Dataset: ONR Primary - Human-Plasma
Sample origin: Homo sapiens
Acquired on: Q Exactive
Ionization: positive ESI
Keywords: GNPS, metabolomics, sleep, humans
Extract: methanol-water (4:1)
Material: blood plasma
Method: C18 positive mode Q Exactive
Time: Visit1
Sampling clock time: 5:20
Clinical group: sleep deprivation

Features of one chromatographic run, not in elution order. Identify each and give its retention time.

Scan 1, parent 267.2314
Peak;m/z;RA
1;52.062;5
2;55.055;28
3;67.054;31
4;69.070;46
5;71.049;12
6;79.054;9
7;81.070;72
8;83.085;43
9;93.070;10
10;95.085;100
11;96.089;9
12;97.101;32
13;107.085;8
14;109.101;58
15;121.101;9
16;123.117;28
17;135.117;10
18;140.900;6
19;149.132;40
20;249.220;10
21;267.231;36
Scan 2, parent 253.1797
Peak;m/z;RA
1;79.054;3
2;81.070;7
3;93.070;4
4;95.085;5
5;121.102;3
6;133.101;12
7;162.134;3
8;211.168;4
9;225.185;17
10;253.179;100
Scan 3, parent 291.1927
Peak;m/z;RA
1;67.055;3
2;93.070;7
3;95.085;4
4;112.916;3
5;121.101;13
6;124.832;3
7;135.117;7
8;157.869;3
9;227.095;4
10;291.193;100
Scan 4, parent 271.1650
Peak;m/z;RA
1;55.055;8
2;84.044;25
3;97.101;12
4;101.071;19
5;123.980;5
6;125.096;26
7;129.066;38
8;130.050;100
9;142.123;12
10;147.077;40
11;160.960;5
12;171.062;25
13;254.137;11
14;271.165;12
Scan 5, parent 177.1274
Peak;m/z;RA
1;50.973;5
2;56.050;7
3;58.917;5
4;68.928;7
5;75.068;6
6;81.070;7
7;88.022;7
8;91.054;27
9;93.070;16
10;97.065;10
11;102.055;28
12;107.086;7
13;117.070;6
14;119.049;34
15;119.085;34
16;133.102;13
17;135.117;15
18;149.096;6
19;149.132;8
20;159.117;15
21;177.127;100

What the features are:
1 (267.2314): Composition C17H31O2+; not identified further. Confidence 1.00. Eluted at 6.6 min.
Assigned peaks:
  267.231 C17H31O2+ (precursor)
  249.220 C17H29O+ loss of H2O
  149.132 C11H17+
  135.117 C10H15+
  123.117 C9H15+
  121.101 C9H13+
  109.101 C8H13+
  107.085 C8H11+
  97.101 C7H13+
  95.085 C7H11+
  93.070 C7H9+
  83.085 C6H11+
  81.070 C6H9+
  79.054 C6H7+
  71.049 C4H7O+
  69.070 C5H9+
  67.054 C5H7+
  55.055 C4H7+
2 (253.1797): Composition C15H25O3+; not identified further. Eluted at 4.6 min.
Assigned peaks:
  253.179 C15H25O3+ (precursor)
  225.185 C14H25O2+ loss of CO
  211.168 C13H23O2+ loss of C2H2O
  133.101 C10H13+
  121.102 C9H13+
  95.085 C7H11+
  93.070 C7H9+
  81.070 C6H9+
  79.054 C6H7+
3 (291.1927): Composition C16H28NaO3+; not identified further. This ion alone may not settle the call. Eluted at 5.9 min.
Assigned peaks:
  291.193 C16H28NaO3+ (precursor)
  135.117 C10H15+
  121.101 C9H13+
  95.085 C7H11+
  93.070 C7H9+
  67.055 C5H7+
4 (271.1650): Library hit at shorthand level: FA 8:1 amide of glutamine | C13H22N2O4 | [M+H]+. Class: N-acyl amide. Eluted at 3.2 min.
Assigned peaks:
  271.165 C13H23N2O4+ (precursor)
  147.077 C5H11N2O3+
  142.123 C8H16NO+
  130.050 C5H8NO3+
  129.066 C5H9N2O2+
  125.096 C8H13O+
  101.071 C4H9N2O+
  97.101 C7H13+
  84.044 C4H6NO+
  55.055 C4H7+
5 (177.1274): Composition C12H17O+; not identified further. Confidence 1.00. Eluted at 4.1 min.
Assigned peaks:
  177.127 C12H17O+ (precursor)
  159.117 C12H15+ loss of H2O
  149.132 C11H17+ loss of CO
  149.096 C10H13O+ loss of C2H4
  135.117 C10H15+ loss of C2H2O
  133.102 C10H13+ loss of C2H4O
  119.085 C9H11+ loss of C3H6O
  119.049 C8H7O+ loss of C4H10
  117.070 C9H9+ loss of C3H8O
  107.086 C8H11+ loss of C4H6O
  97.065 C6H9O+ loss of C6H8
  93.070 C7H9+ loss of C5H8O
  91.054 C7H7+ loss of C5H10O
  81.070 C6H9+ loss of C6H8O
